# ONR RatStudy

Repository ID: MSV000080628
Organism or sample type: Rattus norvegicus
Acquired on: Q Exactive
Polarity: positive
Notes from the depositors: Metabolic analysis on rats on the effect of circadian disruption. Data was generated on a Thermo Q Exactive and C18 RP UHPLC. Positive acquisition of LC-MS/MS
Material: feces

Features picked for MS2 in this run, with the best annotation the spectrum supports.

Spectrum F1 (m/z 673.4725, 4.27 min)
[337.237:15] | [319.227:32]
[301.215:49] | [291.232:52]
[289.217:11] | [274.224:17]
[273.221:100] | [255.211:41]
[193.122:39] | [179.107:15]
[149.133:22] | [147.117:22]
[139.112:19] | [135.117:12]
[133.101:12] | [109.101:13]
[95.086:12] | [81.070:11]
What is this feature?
Ion formula C40H65O8+; adduct and structure open. Estimated probability 0.91.
Peaks:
  81.070 C6H9+
  95.086 C7H11+
  109.101 C8H13+
  133.101 C10H13+
  135.117 C10H15+
  139.112 C9H15O+
  147.117 C11H15+
  149.133 C11H17+
  179.107 C11H15O2+
  193.122 C12H17O2+
  255.211 C19H27+
  273.221 C19H29O+
  289.217 C19H29O2+
  291.232 C19H31O2+
  301.215 C20H29O2+
  319.227 C20H31O3+
  337.237 C20H33O4+

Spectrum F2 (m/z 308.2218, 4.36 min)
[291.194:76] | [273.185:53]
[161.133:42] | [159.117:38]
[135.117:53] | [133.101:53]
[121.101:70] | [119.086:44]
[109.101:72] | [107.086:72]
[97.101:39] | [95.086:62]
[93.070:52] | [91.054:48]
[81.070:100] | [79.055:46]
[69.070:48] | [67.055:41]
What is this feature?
Tentative composition C18H30NO3+. Estimated probability 0.81.
Peaks:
  67.055 C5H7+
  69.070 C5H9+
  79.055 C6H7+
  81.070 C6H9+
  91.054 C7H7+
  93.070 C7H9+
  95.086 C7H11+
  97.101 C7H13+
  107.086 C8H11+
  109.101 C8H13+
  119.086 C9H11+
  121.101 C9H13+
  133.101 C10H13+
  135.117 C10H15+
  159.117 C12H15+
  161.133 C12H17+
  273.185 C18H25O2+
  291.194 C18H27O3+

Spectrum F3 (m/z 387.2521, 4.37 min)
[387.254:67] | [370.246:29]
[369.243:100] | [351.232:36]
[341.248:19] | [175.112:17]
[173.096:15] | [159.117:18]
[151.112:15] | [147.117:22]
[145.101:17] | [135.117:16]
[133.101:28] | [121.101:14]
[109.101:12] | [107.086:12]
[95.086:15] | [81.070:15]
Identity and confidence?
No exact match. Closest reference: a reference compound, CC(CCC(=O)O)C1CCC2C3CC(=O)C4CC(=O)CCC4(C)C3CCC12C ([M+H]+ 389.2686), shifted by -2.0157 (-H2). Formula C24H34O4, [M+H]+. Treat the relationship as a lead only.
Peaks:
  95.086 C7H11+
  107.086 C8H11+
  121.101 C9H13+
  133.101 C10H13+
  135.117 C10H15+
  145.101 C11H13+
  147.117 C11H15+
  159.117 C12H15+
  173.096 C12H13O+
  175.112 C12H15O+
  351.232 C24H31O2+
  369.243 C24H33O3+
  387.254 C24H35O4+ precursor

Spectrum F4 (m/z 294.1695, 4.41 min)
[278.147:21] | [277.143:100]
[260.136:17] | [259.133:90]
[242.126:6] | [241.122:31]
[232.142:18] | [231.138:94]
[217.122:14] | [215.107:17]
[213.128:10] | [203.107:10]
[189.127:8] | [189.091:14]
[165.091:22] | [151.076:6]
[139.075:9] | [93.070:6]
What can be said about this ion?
Ion C16H24NO4+, likely [M+NH4]+ of C16H20O4; structure open. Estimated probability 0.97.
Peaks:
  93.070 C7H9+
  139.075 C8H11O2+
  151.076 C9H11O2+
  165.091 C10H13O2+
  189.091 C12H13O2+
  189.127 C13H17O+
  203.107 C13H15O2+
  213.128 C15H17O+
  215.107 C14H15O2+
  217.122 C14H17O2+
  231.138 C15H19O2+
  241.122 C16H17O2+
  259.133 C16H19O3+
  277.143 C16H21O4+
Ranked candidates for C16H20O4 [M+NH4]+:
  CC1=C(C)C(=O)C(CCC2(C)CCC(=O)O2)=C(C)C1=O 0.24
  CC(=CCC1=C(C)C(=O)C(C)=C(C)C1=O)CCC(=O)O 0.16
  something else 0.60

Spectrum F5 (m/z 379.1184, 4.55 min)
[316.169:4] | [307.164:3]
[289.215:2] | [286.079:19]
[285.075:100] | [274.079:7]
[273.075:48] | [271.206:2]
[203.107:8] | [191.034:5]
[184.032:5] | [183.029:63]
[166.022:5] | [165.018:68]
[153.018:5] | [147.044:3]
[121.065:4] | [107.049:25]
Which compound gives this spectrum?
Ion C22H19O6+, likely [M+H]+ of C22H18O6; structure open. Likely class: Diarylheptanoids. Estimated probability 0.99.
Peaks:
  107.049 C7H7O+
  153.018 C7H5O4+
  165.018 C8H5O4+
  183.029 C8H7O5+
  191.034 C10H7O4+
  273.075 C15H13O5+
  285.075 C16H13O5+
Ranked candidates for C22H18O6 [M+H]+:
  Phelligrin A, O=C1CC(c2ccc(O)cc2)Oc2cc(O)c(Cc3ccccc3O)c(O)c21 0.13
  O=C1CC(c2ccc(O)cc2)Oc2c(Cc3ccccc3O)c(O)cc(O)c21 (in silico) 0.04
  something else 0.83

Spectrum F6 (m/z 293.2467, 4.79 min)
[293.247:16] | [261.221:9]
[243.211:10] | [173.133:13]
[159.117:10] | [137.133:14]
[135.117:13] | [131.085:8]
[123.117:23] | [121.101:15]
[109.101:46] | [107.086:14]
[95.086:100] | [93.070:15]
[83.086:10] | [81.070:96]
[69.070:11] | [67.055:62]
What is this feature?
Ion formula C19H33O2+; adduct and structure open. Likely class: Fatty Acyls. Estimated probability 1.00.
Peaks:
  67.055 C5H7+
  69.070 C5H9+
  81.070 C6H9+
  83.086 C6H11+
  93.070 C7H9+
  95.086 C7H11+
  107.086 C8H11+
  109.101 C8H13+
  121.101 C9H13+
  123.117 C9H15+
  131.085 C10H11+
  135.117 C10H15+
  137.133 C10H17+
  159.117 C12H15+
  243.211 C18H27+
  261.221 C18H29O+
  293.247 C19H33O2+ precursor

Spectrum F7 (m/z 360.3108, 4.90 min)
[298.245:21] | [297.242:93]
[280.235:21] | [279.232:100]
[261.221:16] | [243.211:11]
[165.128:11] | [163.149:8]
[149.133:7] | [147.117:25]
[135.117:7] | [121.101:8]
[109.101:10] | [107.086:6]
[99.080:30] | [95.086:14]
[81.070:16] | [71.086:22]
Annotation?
Ion C20H42NO4+, likely [M+NH4]+ of C20H38O4; structure open. Likely class: Fatty Acyls. Estimated probability 0.90.
Peaks:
  71.086 C5H11+
  81.070 C6H9+
  95.086 C7H11+
  99.080 C6H11O+
  107.086 C8H11+
  109.101 C8H13+
  121.101 C9H13+
  135.117 C10H15+
  147.117 C11H15+
  149.133 C11H17+
  163.149 C12H19+
  165.128 C11H17O+
  243.211 C18H27+
  261.221 C18H29O+
  279.232 C18H31O2+
  297.242 C18H33O3+

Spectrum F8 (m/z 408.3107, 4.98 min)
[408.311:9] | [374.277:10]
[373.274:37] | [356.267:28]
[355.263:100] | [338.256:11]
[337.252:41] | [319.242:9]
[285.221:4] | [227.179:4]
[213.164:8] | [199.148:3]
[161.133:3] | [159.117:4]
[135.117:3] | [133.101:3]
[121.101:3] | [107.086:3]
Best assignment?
Ion formula C24H42NO4+; adduct and structure open. Likely class: Steroids and steroid derivatives. Estimated probability 1.00.
Peaks:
  159.117 C12H15+
  213.164 C16H21+
  319.242 C24H31+
  337.252 C24H33O+
  355.263 C24H35O2+
  373.274 C24H37O3+
  408.311 C24H42NO4+ precursor

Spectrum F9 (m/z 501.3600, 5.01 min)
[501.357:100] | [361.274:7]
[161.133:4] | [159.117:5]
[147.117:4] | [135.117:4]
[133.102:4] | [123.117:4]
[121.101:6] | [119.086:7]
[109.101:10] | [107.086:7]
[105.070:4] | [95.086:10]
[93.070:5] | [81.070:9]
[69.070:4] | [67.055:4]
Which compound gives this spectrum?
Formula only (level 4): ion C31H49O5+; adduct uncertain.
Peaks:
  67.055 C5H7+
  69.070 C5H9+
  81.070 C6H9+
  93.070 C7H9+
  95.086 C7H11+
  105.070 C8H9+
  107.086 C8H11+
  109.101 C8H13+
  119.086 C9H11+
  121.101 C9H13+
  123.117 C9H15+
  133.102 C10H13+
  135.117 C10H15+
  147.117 C11H15+
  159.117 C12H15+
  161.133 C12H17+
  361.274 C23H37O3+
  501.357 C31H49O5+ precursor

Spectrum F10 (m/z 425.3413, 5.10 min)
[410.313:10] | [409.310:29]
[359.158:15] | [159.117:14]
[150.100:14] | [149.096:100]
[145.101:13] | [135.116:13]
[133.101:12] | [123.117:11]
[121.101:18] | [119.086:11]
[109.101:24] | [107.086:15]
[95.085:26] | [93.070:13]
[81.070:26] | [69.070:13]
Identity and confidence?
Ion formula C29H45O2+; adduct and structure open. Estimated probability 1.00.
Peaks:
  69.070 C5H9+
  81.070 C6H9+
  93.070 C7H9+
  95.085 C7H11+
  107.086 C8H11+
  109.101 C8H13+
  119.086 C9H11+
  121.101 C9H13+
  123.117 C9H15+
  133.101 C10H13+
  135.116 C10H15+
  145.101 C11H13+
  149.096 C10H13O+
  159.117 C12H15+
  409.310 C28H41O2+

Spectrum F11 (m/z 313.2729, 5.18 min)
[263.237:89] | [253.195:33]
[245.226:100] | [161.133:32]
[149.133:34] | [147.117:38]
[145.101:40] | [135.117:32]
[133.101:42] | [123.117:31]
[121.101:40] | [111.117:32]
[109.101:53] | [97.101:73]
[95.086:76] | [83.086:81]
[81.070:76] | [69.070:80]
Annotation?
Ion formula C19H37O3+; adduct and structure open. Possibly formed in the source. Estimated probability 1.00.
Peaks:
  69.070 C5H9+
  81.070 C6H9+
  83.086 C6H11+
  95.086 C7H11+
  97.101 C7H13+
  109.101 C8H13+
  111.117 C8H15+
  121.101 C9H13+
  123.117 C9H15+
  133.101 C10H13+
  135.117 C10H15+
  145.101 C11H13+
  147.117 C11H15+
  149.133 C11H17+
  161.133 C12H17+
  245.226 C18H29+
  263.237 C18H31O+

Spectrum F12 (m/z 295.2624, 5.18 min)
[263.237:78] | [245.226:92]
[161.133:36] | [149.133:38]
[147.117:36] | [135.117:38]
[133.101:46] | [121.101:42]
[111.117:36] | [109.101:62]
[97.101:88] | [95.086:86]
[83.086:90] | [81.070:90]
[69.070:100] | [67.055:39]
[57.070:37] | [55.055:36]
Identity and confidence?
Ion formula C19H35O2+; adduct and structure open. Likely class: Fatty Acyls. Estimated probability 1.00.
Peaks:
  55.055 C4H7+
  57.070 C4H9+
  67.055 C5H7+
  69.070 C5H9+
  81.070 C6H9+
  83.086 C6H11+
  95.086 C7H11+
  97.101 C7H13+
  109.101 C8H13+
  111.117 C8H15+
  121.101 C9H13+
  133.101 C10H13+
  135.117 C10H15+
  147.117 C11H15+
  149.133 C11H17+
  161.133 C12H17+
  245.226 C18H29+
  263.237 C18H31O+
